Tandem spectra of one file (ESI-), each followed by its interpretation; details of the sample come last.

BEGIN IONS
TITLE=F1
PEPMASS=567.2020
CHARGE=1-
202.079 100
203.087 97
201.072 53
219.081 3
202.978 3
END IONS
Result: C34H31O8- fits the precursor and fragments; [M-H]- of C34H32O8. Structure not assigned. Observed at 372 s. Collision energy 40.

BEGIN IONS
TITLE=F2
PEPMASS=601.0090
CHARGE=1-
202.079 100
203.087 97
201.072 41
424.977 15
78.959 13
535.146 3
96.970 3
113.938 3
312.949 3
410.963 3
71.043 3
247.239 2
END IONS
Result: Likely formula C15H22N2O18P2 ([M+Na-2H]-, ion C15H20N2NaO18P2-). This ion alone may not settle the call. Confidence 0.93. Observed at 403 s. Collision energy 40.
Assigned peaks: m/z 424.977 C9H12N2NaO12P2-; m/z 78.959 O3P-

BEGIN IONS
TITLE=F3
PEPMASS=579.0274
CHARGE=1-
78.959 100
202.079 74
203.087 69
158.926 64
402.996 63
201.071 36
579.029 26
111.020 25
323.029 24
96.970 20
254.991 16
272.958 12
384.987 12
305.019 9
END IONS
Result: Likely formula C15H22N2O18P2 ([M-H]-, ion C15H21N2O18P2-). Confidence 0.99. Observed at 407 s. Collision energy 40.
Assigned peaks: m/z 579.029 C15H21N2O18P2- (precursor); m/z 402.996 C9H13N2O12P2-; m/z 323.029 C9H12N2O9P-; m/z 254.991 C6H8O9P-; m/z 111.020 C4H3N2O2-; m/z 96.970 H2O4P-; m/z 78.959 O3P-
Chance of each structure for C15H22N2O18P2 [M-H]-: Uridine 5'-diphosphoglucuronic acid, O=C(O)C1OC(OP(=O)(O)OP(=O)(O)OCC2OC(n3ccc(=O)[nH]c3=O)C(O)C2O)C(O)C(O)C1O, p=0.30; O=CC(O)C(O)C(O)C(OP(=O)(OCC1OC(n2ccc(=O)[nH]c2=O)C(O)C1O)OP(=O)(O)O)C(=O)O, p=0.07; O=CC(O)C(O)C(O)C(O)C(=O)OP(=O)(OCC1OC(n2ccc(=O)[nH]c2=O)C(O)C1O)OP(=O)(O)O, p=0.07; O=CC(OP(=O)(OCC1OC(n2ccc(=O)[nH]c2=O)C(O)C1O)OP(=O)(O)O)C(O)C(O)C(O)C(=O)O, p=0.06; O=C(OP(=O)(OCC1OC(n2ccc(=O)[nH]c2=O)C(O)C1O)OP(=O)(O)O)C1OC(O)C(O)C(O)C1O, p=0.05; none of these, p=0.45

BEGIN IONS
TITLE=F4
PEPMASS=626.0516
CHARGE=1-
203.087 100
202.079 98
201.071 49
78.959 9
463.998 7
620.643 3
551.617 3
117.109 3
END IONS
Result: Likely formula C16H25N5O16P2 ([M+Na-2H]-, ion C16H23N5NaO16P2-). This ion alone may not settle the call. Confidence 0.91. Observed at 385 s. Collision energy 40.
Assigned peaks: m/z 78.959 O3P-

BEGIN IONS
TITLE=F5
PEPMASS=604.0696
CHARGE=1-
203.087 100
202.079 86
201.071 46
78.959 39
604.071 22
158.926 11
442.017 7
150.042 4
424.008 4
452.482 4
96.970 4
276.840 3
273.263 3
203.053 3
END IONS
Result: Likely formula C16H25N5O16P2 ([M-H]-, ion C16H24N5O16P2-). Confidence 0.98. Observed at 383 s. Collision energy 40.
Assigned peaks: m/z 604.071 C16H24N5O16P2- (precursor); m/z 442.017 C10H14N5O11P2-; m/z 424.008 C10H12N5O10P2-; m/z 150.042 C5H4N5O-; m/z 78.959 O3P-
Chance of each structure for C16H25N5O16P2 [M-H]-: Guanosine diphosphate mannose, Nc1nc2c(ncn2C2OC(COP(=O)(O)OP(=O)(O)OC3OC(CO)C(O)C(O)C3O)C(O)C2O)c(=O)[nH]1, p=0.30; Nc1nc2c(ncn2C2OC(COP(=O)(OC(CO)C(O)C(O)C(O)C=O)OP(=O)(O)O)C(O)C2O)c(=O)[nH]1, p=0.06; N=c1nc(O)c2ncn(C3OC(COP(=O)(O)OP(=O)(O)OC4(CO)OCC(O)C(O)C4O)C(O)C3O)c2[nH]1, p=0.05; Nc1nc2c(ncn2C2OC(COP(=O)(O)OP(=O)(O)OCC3OC(O)C(O)C(O)C3O)C(O)C2O)c(=O)[nH]1, p=0.04; Nc1nc2c(ncn2C2OC(COP(=O)(O)OP(=O)(O)OCC3(O)OC(CO)C(O)C3O)C(O)C2O)c(=O)[nH]1, p=0.03; none of these, p=0.52

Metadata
Acquired on: Thermo Orbitrap Exploris 120
This injection: run type: pooled QC; chromatography: HILIC; Atlantis Premier BEH Z-HILIC Column (2.1 × 100 mm, 1.7 μm); material: Colon
Title: Metabolic Flux Analysis of Glycolysis and the Pentose Phosphate Pathway Using U-¹³C-Glucose Stable Isotope Tracing in WT type and TIGAR-knockout HIEC-6 cells
